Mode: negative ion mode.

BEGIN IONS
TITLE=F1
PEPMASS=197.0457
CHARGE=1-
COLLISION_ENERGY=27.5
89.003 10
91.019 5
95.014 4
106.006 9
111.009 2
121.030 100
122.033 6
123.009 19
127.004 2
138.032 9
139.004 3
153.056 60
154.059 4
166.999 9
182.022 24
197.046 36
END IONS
Neutral formula C9H10O5 ([M-H]-); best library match Syringic acid, SMILES COc1cc(C(=O)O)cc(OC)c1O. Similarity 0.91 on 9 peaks.
Assigned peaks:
  m/z 95.014 C5H3O2-
  m/z 121.030 C7H5O2- (loss of C2H4O3)
  m/z 153.056 C8H9O3- (loss of CO2)
  m/z 182.022 C8H6O5-•
  m/z 197.046 C9H9O5- (precursor)

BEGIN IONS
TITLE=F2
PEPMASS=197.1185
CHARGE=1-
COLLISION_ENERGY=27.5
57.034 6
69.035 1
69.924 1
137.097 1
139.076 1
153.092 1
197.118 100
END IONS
The ion is C11H17O3-.
Assigned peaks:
  m/z 57.034 C3H5O-
  m/z 69.035 C4H5O-
  m/z 137.097 C9H13O- (loss of C2H4O2)
  m/z 139.076 C8H11O2- (loss of C3H6O)
  m/z 153.092 C9H13O2- (loss of C2H4O)
  m/z 197.118 C11H17O3- (precursor)

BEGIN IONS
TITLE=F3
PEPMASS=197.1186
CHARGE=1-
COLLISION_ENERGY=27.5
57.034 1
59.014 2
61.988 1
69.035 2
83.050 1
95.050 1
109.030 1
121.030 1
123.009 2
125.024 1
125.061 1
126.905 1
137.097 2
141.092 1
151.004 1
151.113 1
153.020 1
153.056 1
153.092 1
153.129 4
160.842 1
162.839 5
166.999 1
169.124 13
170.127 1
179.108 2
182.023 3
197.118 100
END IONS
The ion is C11H17O3-.
Assigned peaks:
  m/z 57.034 C3H5O-
  m/z 59.014 C2H3O2-
  m/z 69.035 C4H5O-
  m/z 83.050 C5H7O-
  m/z 95.050 C6H7O-
  m/z 109.030 C6H5O2- (loss of C5H12O)
  m/z 125.024 C6H5O3- (loss of C5H12)
  m/z 125.061 C7H9O2- (loss of C4H8O)
  m/z 137.097 C9H13O- (loss of C2H4O2)
  m/z 141.092 C8H13O2- (loss of C3H4O)
  m/z 151.113 C10H15O- (loss of CH2O2)
  m/z 153.056 C8H9O3- (loss of C3H8)
  m/z 153.092 C9H13O2- (loss of C2H4O)
  m/z 153.129 C10H17O- (loss of CO2)
  m/z 169.124 C10H17O2- (loss of CO)
  m/z 179.108 C11H15O2- (loss of H2O)
  m/z 197.118 C11H17O3- (precursor)

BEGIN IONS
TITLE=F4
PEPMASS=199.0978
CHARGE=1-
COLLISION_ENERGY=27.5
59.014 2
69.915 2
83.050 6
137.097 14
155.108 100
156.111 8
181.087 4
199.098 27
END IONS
The ion is C10H15O4-.
Assigned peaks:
  m/z 83.050 C5H7O-
  m/z 137.097 C9H13O- (loss of CH2O3)
  m/z 155.108 C9H15O2- (loss of CO2)
  m/z 199.098 C10H15O4- (precursor)

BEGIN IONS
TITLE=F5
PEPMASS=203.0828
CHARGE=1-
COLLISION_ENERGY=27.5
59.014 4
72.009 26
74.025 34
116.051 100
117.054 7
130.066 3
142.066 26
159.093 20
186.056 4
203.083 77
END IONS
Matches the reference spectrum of Tryptophan. Formula C11H12N2O2, ion [M-H]-, structure NC(Cc1c[nH]c2ccccc12)C(=O)O. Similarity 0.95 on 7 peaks.
Assigned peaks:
  m/z 72.009 C2H2NO2-
  m/z 74.025 C2H4NO2- glycinate
  m/z 116.051 C8H6N- (*c1c[nH]c2ccccc12)
  m/z 130.066 C9H8N- (*Cc1c[nH]c2ccccc12)
  m/z 142.066 C10H8N- (loss of CH3NO2)
  m/z 159.093 C10H11N2- (loss of CO2)
  m/z 186.056 C11H8NO2- (loss of NH3)
  m/z 203.083 C11H11N2O2- (precursor)

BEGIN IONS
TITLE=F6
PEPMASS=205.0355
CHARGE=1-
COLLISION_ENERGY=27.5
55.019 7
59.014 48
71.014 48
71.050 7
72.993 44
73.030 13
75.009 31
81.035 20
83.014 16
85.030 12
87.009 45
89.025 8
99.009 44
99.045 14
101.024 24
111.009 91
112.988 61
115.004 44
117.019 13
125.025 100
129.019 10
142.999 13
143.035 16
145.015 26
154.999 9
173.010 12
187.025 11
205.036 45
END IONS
The ion is C7H9O7-.
Assigned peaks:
  m/z 55.019 C3H3O-
  m/z 59.014 C2H3O2-
  m/z 71.014 C3H3O2-
  m/z 71.050 C4H7O-
  m/z 72.993 C2HO3-
  m/z 73.030 C3H5O2-
  m/z 75.009 C2H3O3-
  m/z 81.035 C5H5O-
  m/z 83.014 C4H3O2-
  m/z 85.030 C4H5O2-
  m/z 87.009 C3H3O3-
  m/z 89.025 C3H5O3-
  m/z 99.009 C4H3O3-
  m/z 99.045 C5H7O2-
  m/z 101.024 C4H5O3-
  m/z 111.009 C5H3O3- (loss of C2H6O4)
  m/z 112.988 C4HO4- (loss of C3H8O3)
  m/z 115.004 C4H3O4- (loss of C3H6O3)
  m/z 117.019 C4H5O4- (loss of C3H4O3)
  m/z 125.025 C6H5O3- (loss of CH4O4)
  m/z 129.019 C5H5O4- (loss of C2H4O3)
  m/z 142.999 C5H3O5- (loss of C2H6O2)
  m/z 143.035 C6H7O4- (loss of CH2O3)
  m/z 145.015 C5H5O5- (loss of C2H4O2)
  m/z 173.010 C6H5O6- (loss of CH4O)
  m/z 187.025 C7H7O6- (loss of H2O)
  m/z 205.036 C7H9O7- (precursor)

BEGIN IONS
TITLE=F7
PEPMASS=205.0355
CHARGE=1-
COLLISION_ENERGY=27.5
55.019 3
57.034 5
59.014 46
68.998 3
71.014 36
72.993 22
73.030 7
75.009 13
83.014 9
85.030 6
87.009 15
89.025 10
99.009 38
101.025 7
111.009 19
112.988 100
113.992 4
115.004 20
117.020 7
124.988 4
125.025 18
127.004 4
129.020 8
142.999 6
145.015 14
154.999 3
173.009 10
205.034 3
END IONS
The ion is C7H9O7-.
Assigned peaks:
  m/z 57.034 C3H5O-
  m/z 59.014 C2H3O2-
  m/z 71.014 C3H3O2-
  m/z 72.993 C2HO3-
  m/z 73.030 C3H5O2-
  m/z 75.009 C2H3O3-
  m/z 83.014 C4H3O2-
  m/z 85.030 C4H5O2-
  m/z 87.009 C3H3O3-
  m/z 89.025 C3H5O3-
  m/z 99.009 C4H3O3-
  m/z 101.025 C4H5O3-
  m/z 111.009 C5H3O3- (loss of C2H6O4)
  m/z 112.988 C4HO4- (loss of C3H8O3)
  m/z 115.004 C4H3O4- (loss of C3H6O3)
  m/z 117.020 C4H5O4- (loss of C3H4O3)
  m/z 125.025 C6H5O3- (loss of CH4O4)
  m/z 129.020 C5H5O4- (loss of C2H4O3)
  m/z 142.999 C5H3O5- (loss of C2H6O2)
  m/z 145.015 C5H5O5- (loss of C2H4O2)
  m/z 173.009 C6H5O6- (loss of CH4O)
  m/z 205.034 C7H9O7- (precursor)

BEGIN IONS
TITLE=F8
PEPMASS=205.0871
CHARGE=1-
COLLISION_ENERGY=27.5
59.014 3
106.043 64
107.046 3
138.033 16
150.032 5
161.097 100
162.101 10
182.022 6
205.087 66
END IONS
4-hydroxy-3-(3-methylbut-2-enyl)benzoic acid, C12H14O3, [M-H]-, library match (level 2). SMILES CC(C)=CCc1cc(C(=O)O)ccc1O. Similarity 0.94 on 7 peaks.
Assigned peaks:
  m/z 106.043 C7H6O-•
  m/z 138.033 C7H6O3-•
  m/z 161.097 C11H13O- (loss of CO2)
  m/z 205.087 C12H13O3- (precursor)

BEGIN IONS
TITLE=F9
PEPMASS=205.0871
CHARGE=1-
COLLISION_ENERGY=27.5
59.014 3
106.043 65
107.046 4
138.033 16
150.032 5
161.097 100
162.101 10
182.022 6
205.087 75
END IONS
Neutral formula C12H14O3 ([M-H]-); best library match 4-hydroxy-3-(3-methylbut-2-enyl)benzoic acid, SMILES c1cc(C(=O)O)cc(CC=C(C)C)c1O. Regioisomers cannot be ruled out by MS2. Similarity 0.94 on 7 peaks.
Assigned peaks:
  m/z 106.043 C7H6O-•
  m/z 138.033 C7H6O3-•
  m/z 161.097 C11H13O- (loss of CO2)
  m/z 205.087 C12H13O3- (precursor)

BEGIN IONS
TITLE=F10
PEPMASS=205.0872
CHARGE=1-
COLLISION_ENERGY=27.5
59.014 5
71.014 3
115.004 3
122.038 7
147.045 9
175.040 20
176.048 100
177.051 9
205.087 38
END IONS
The ion is C12H13O3-.
Assigned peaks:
  m/z 59.014 C2H3O2-
  m/z 147.045 C9H7O2- (loss of C3H6O)
  m/z 175.040 C10H7O3- (loss of C2H6)
  m/z 176.048 C10H8O3-•
  m/z 205.087 C12H13O3- (precursor)

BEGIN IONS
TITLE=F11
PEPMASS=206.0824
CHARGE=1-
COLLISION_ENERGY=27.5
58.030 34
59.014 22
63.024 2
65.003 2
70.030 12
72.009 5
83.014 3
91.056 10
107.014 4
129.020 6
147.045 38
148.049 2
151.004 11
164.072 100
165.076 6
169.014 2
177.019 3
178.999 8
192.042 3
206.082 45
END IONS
[M-H]- of C11H13NO3. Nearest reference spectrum N-acetylphenylalanine, CC(=O)NC(Cc1ccccc1)C(=O)O; the fit is partial, so an isomer is as likely. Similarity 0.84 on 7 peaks.
Assigned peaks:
  m/z 58.030 C2H4NO-
  m/z 70.030 C3H4NO-
  m/z 72.009 C2H2NO2-
  m/z 91.056 C7H7-
  m/z 147.045 C9H7O2- (loss of C2H5NO)
  m/z 164.072 C9H10NO2- (loss of C2H2O)
  m/z 206.082 C11H12NO3- (precursor)

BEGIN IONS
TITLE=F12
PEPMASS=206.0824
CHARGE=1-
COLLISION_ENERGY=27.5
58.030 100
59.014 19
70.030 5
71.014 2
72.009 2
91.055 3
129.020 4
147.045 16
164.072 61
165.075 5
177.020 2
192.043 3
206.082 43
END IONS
[M-H]- of C11H13NO3. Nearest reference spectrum N-acetylphenylalanine, c1ccc(CC(NC(C)=O)C(=O)O)cc1; the fit is partial, so an isomer is as likely. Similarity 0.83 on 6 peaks.
Assigned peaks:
  m/z 58.030 C2H4NO-
  m/z 70.030 C3H4NO-
  m/z 72.009 C2H2NO2-
  m/z 91.055 C7H7-
  m/z 147.045 C9H7O2- (loss of C2H5NO)
  m/z 164.072 C9H10NO2- (loss of C2H2O)
  m/z 206.082 C11H12NO3- (precursor)

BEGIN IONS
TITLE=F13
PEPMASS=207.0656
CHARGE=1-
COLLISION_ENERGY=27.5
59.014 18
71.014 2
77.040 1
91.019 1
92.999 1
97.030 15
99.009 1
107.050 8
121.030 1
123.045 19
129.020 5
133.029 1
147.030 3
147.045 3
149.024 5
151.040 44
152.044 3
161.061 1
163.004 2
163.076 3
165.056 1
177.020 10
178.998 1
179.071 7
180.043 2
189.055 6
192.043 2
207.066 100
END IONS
C11H11O4-; most likely C11H12O4 as [M-H]-. No structure assigned.
Assigned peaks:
  m/z 59.014 C2H3O2-
  m/z 97.030 C5H5O2-
  m/z 107.050 C7H7O-
  m/z 123.045 C7H7O2- (loss of C4H4O2)
  m/z 129.020 C5H5O4- (loss of C6H6)
  m/z 147.045 C9H7O2- (loss of C2H4O2)
  m/z 149.024 C8H5O3- (loss of C3H6O)
  m/z 151.040 C8H7O3- (loss of C3H4O)
  m/z 163.076 C10H11O2- (loss of CO2)
  m/z 177.020 C9H5O4- (loss of C2H6)
  m/z 179.071 C10H11O3- (loss of CO)
  m/z 189.055 C11H9O3- (loss of H2O)
  m/z 207.066 C11H11O4- (precursor)
Structure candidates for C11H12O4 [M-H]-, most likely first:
  1-(5-acetyl-2,4-dihydroxyphenyl)propan-1-one, CCC(=O)c1cc(C(C)=O)c(O)cc1O (8%)
  1-(3-acetyl-2,6-dihydroxyphenyl)propan-1-one, CCC(=O)c1c(O)ccc(C(C)=O)c1O (6%)
  other (86%)

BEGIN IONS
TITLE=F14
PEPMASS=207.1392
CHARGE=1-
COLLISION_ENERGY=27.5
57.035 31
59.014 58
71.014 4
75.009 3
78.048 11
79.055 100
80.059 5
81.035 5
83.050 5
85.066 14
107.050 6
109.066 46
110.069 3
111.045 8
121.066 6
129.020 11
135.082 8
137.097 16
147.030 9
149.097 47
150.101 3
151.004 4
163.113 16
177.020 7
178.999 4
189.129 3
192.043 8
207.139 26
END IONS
The ion is C13H19O2-.
Assigned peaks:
  m/z 57.035 C3H5O-
  m/z 59.014 C2H3O2-
  m/z 71.014 C3H3O2-
  m/z 78.048 C6H6-•
  m/z 79.055 C6H7-
  m/z 81.035 C5H5O-
  m/z 83.050 C5H7O-
  m/z 85.066 C5H9O-
  m/z 107.050 C7H7O-
  m/z 109.066 C7H9O- (loss of C6H10O)
  m/z 111.045 C6H7O2- (loss of C7H12)
  m/z 121.066 C8H9O- (loss of C5H10O)
  m/z 135.082 C9H11O- (loss of C4H8O)
  m/z 137.097 C9H13O- (loss of C4H6O)
  m/z 149.097 C10H13O- (loss of C3H6O)
  m/z 163.113 C11H15O- (loss of C2H4O)
  m/z 207.139 C13H19O2- (precursor)

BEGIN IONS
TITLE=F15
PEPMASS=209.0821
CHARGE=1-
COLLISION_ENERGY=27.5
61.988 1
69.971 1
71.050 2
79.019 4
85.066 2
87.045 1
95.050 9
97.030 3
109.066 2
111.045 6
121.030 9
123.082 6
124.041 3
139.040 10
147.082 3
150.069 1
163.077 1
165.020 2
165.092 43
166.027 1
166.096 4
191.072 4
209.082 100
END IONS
The ion is C11H13O4-.
Assigned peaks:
  m/z 79.019 C5H3O-
  m/z 95.050 C6H7O-
  m/z 97.030 C5H5O2-
  m/z 109.066 C7H9O-
  m/z 111.045 C6H7O2- (loss of C5H6O2)
  m/z 121.030 C7H5O2- (loss of C4H8O2)
  m/z 123.082 C8H11O- (loss of C3H2O3)
  m/z 139.040 C7H7O3- (loss of C4H6O)
  m/z 147.082 C10H11O- (loss of CH2O3)
  m/z 165.020 C8H5O4- (loss of C3H8)
  m/z 165.092 C10H13O2- (loss of CO2)
  m/z 191.072 C11H11O3- (loss of H2O)
  m/z 209.082 C11H13O4- (precursor)

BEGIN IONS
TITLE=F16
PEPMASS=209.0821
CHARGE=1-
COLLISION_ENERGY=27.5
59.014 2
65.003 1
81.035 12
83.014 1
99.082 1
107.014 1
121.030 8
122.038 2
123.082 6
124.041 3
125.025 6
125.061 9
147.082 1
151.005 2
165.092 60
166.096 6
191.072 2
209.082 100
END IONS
The ion is C11H13O4-.
Assigned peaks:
  m/z 81.035 C5H5O-
  m/z 121.030 C7H5O2- (loss of C4H8O2)
  m/z 123.082 C8H11O- (loss of C3H2O3)
  m/z 125.025 C6H5O3- (loss of C5H8O)
  m/z 125.061 C7H9O2- (loss of C4H4O2)
  m/z 165.092 C10H13O2- (loss of CO2)
  m/z 209.082 C11H13O4- (precursor)

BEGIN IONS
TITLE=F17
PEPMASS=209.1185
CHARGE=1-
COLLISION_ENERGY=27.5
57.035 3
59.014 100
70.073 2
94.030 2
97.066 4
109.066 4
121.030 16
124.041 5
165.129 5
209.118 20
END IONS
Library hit: Jasmonic acid; C12H18O3; [M-H]-; CCC=CCC1C(=O)CCC1CC(=O)O. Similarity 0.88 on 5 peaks.
Assigned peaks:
  m/z 57.035 C3H5O-
  m/z 59.014 C2H3O2- acetate or sugar cross-ring ion
  m/z 97.066 C6H9O-
  m/z 109.066 C7H9O-
  m/z 165.129 C11H17O- (loss of CO2)
  m/z 209.118 C12H17O3- (precursor)

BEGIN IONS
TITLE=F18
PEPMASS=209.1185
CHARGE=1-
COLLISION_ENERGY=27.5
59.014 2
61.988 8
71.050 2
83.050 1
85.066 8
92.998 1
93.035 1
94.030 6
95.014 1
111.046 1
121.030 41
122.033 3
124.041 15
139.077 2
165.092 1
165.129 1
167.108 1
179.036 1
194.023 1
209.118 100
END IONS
The ion is C12H17O3-.
Assigned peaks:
  m/z 59.014 C2H3O2-
  m/z 71.050 C4H7O-
  m/z 85.066 C5H9O-
  m/z 121.030 C7H5O2- (loss of C5H12O)
  m/z 139.077 C8H11O2- (loss of C4H6O)
  m/z 209.118 C12H17O3- (precursor)

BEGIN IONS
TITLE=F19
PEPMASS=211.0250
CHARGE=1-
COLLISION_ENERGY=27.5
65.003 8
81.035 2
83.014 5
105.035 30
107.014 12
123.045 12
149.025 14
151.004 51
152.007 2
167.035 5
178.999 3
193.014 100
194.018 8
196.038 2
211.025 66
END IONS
The ion is C9H7O6-.
Assigned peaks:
  m/z 65.003 C4HO-
  m/z 83.014 C4H3O2-
  m/z 105.035 C7H5O-
  m/z 123.045 C7H7O2- (loss of C2O4)
  m/z 149.025 C8H5O3- (loss of CH2O3)
  m/z 167.035 C8H7O4- (loss of CO2)
  m/z 193.014 C9H5O5- (loss of H2O)
  m/z 211.025 C9H7O6- (precursor)

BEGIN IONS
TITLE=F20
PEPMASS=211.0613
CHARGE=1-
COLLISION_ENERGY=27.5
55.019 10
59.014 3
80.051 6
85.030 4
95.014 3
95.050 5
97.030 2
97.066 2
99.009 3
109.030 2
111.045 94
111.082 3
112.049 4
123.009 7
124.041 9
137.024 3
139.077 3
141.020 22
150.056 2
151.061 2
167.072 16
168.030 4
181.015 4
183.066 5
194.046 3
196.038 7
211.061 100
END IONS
The ion is C10H11O5-.
Assigned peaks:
  m/z 55.019 C3H3O-
  m/z 85.030 C4H5O2-
  m/z 95.050 C6H7O-
  m/z 111.045 C6H7O2-
  m/z 141.020 C6H5O4- (loss of C4H6O)
  m/z 167.072 C9H11O3- (loss of CO2)
  m/z 181.015 C8H5O5- (loss of C2H6)
  m/z 183.066 C9H11O4- (loss of CO)
  m/z 211.061 C10H11O5- (precursor)

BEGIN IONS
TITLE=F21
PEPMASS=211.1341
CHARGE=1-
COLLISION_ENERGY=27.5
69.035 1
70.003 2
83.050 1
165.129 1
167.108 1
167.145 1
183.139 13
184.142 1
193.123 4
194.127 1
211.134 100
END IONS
The ion is C12H19O3-.
Assigned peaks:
  m/z 69.035 C4H5O-
  m/z 165.129 C11H17O- (loss of CH2O2)
  m/z 167.108 C10H15O2- (loss of C2H4O)
  m/z 167.145 C11H19O- (loss of CO2)
  m/z 183.139 C11H19O2- (loss of CO)
  m/z 193.123 C12H17O2- (loss of H2O)
  m/z 211.134 C12H19O3- (precursor)

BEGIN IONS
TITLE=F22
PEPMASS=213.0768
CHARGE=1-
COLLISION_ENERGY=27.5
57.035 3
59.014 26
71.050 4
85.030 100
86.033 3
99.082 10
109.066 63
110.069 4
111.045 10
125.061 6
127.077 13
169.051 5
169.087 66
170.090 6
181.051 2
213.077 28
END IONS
The ion is C10H13O5-.
Assigned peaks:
  m/z 59.014 C2H3O2-
  m/z 71.050 C4H7O-
  m/z 85.030 C4H5O2-
  m/z 99.082 C6H11O-
  m/z 109.066 C7H9O-
  m/z 111.045 C6H7O2-
  m/z 125.061 C7H9O2- (loss of C3H4O3)
  m/z 127.077 C7H11O2- (loss of C3H2O3)
  m/z 169.051 C8H9O4- (loss of C2H4O)
  m/z 169.087 C9H13O3- (loss of CO2)
  m/z 213.077 C10H13O5- (precursor)

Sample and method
Study organism: Hypericum longistylum
Acquired on: Q Exactive
Dataset: Reference metabolome of Hypericum longistylum, several tissues, redundant spectra removed
